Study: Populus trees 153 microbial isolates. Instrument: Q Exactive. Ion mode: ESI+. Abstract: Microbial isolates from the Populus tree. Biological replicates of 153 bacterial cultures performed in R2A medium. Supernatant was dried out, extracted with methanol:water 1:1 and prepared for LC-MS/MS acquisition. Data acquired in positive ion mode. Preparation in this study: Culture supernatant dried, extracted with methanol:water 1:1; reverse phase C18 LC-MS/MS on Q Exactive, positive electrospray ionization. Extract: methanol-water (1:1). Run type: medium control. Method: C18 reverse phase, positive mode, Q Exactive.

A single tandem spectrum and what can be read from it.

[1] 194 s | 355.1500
120.0809: I = 13; 132.1021: I = 8 C6H14NO2+; 166.0865: I = 20 C9H12NO2+; 183.1857: I = 2; 197.1288: I = 9 C10H17N2O2+; 210.0764: I = 100 C10H12NO4+; 211.0799: I = 5; 211.1807: I = 3; 216.1023: I = 8 C13H14NO2+; 217.1056: I = 2; 244.0972: I = 3; 265.1551: I = 4; 309.1450: I = 11 C15H21N2O5+ loss of CH2O2; 311.1606: I = 15 C15H23N2O5+ loss of CO2; 336.1447: I = 4; 355.1505: I = 3 C16H23N2O7+ precursor

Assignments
1 (355.1500): Best ion formula, uncertain: C16H23N2O7+.
